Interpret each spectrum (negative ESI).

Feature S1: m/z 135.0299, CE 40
strong at m/z 75.0083 [C2H3O3- (C2H4O2 lost)], 135.0300 [C4H7O5- precursor].
weak at m/z 59.0131 [C2H3O2- acetate or sugar cross-ring ion], 63.0052, 71.0133 [C3H3O2- (CH2O2 + H2O lost)], 72.9926 [C2HO3- (C2H6O2 lost)], 89.0242 [C3H5O3- (CH2O2 lost)], 116.9831, 117.0197 [C4H5O4- (H2O lost)].
Result: C4H8O5, seen as [M-H]-. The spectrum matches Threonic acid, O=C(O)C(O)C(O)CO (MSI level 2). Belongs to Organic oxygen compounds > Organooxygen compounds. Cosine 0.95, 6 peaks. RT = 1.0 min

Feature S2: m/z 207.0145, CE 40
strong at m/z 75.0082 [C2H3O3-], 83.0134 [C4H3O2-], 135.0301 [C4H7O5- (C2O3 lost)].
weak at m/z 59.0131 [C2H3O2-], 71.0134 [C3H3O2-], 72.9926 [C2HO3-], 73.0289 [C3H5O2-], 87.0084, 88.9876, 89.0241 [C3H5O3-], 117.0197, 118.9929, 161.0457, 162.9822.
Result: C6H7O8-; most likely C6H8O8 as [M-H]-. No structure assigned. Confidence 0.99. RT = 1.0 min.
Candidates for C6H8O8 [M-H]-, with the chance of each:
  3,4-dihydroxy-2-oxalooxybutanoic acid, O=C(O)C(=O)OC(C(=O)O)C(O)CO, p=0.37
  2,3-dihydroxy-4-oxalooxybutanoic acid, O=C(O)C(=O)OCC(O)C(O)C(=O)O (in silico), p=0.07
  2,4-dihydroxy-3-oxalooxybutanoic acid, O=C(O)C(=O)OC(CO)C(O)C(=O)O (in silico), p=0.03
  none of these, p=0.53

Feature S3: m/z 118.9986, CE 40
strong at m/z 55.0183, 59.0132, 71.0133, 72.9927 [C2HO3- (CH2O2 lost)], 73.0288, 75.0082 [C2H3O3- (CO2 lost)], 101.0243, 118.9992 [C3H3O5- precursor].
weak at m/z 74.0242, 74.9617, 95.9520, 99.0086, 100.9878 [C3HO4- (H2O lost)], 117.0192.
Result: Ion formula C3H3O5-; adduct and structure open. Confidence 1.00. RT = 0.9 min

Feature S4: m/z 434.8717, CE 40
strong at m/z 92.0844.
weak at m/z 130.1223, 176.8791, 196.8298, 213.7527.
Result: Unassigned. RT = 0.6 min

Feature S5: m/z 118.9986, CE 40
strong at m/z 72.9926 [C2HO3- (CH2O2 lost)], 75.0084 [C2H3O3- (CO2 lost)], 118.9987 [C3H3O5- precursor].
weak at m/z 90.9711, 92.0821, 92.0870, 116.9357.
Result: Ion formula C3H3O5-; adduct and structure open. Confidence 1.00. RT = 0.6 min

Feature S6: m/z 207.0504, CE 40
strong at m/z 59.0133 [C2H3O2-], 71.0135 [C3H3O2-], 72.9928 [C2HO3-], 73.0290 [C3H5O2-], 75.0083 [C2H3O3-], 76.9584, 78.9184, 80.9167, 83.0138 [C4H3O2-], 87.0087 [C3H3O3-], 88.9875 [C2HO4-], 94.9248, 101.0244 [C4H5O3-], 102.0563.
Result: Ion formula C7H11O7-; adduct and structure open. Confidence 1.00. RT = 0.8 min

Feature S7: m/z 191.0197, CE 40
strong at m/z 58.9584, 72.9928 [C2HO3-], 73.0290 [C3H5O2-], 85.0290 [C4H5O2-], 102.9486, 111.0088 [C5H3O3- (CH4O4 lost)], 117.0198 [C4H5O4- (C2H2O3 lost)].
weak at m/z 57.0338 [C3H5O-], 87.0085 [C3H3O3-], 87.9254, 118.0524, 129.0197 [C5H5O4- (CH2O3 lost)], 154.9994, 191.0190 [C6H7O7- precursor].
Result: Ion formula C6H7O7-; adduct and structure open. Class: Carboxylic acids and derivatives. Confidence 1.00. RT = 1.1 min

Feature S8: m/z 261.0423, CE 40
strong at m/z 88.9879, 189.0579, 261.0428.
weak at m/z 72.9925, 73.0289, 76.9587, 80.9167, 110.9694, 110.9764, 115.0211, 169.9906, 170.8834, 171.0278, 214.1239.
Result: Unassigned. RT = 0.9 min

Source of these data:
Organism or sample type: Canis lupus familiaris
Acquired on: Thermo Q Exactive Orbitrap
Run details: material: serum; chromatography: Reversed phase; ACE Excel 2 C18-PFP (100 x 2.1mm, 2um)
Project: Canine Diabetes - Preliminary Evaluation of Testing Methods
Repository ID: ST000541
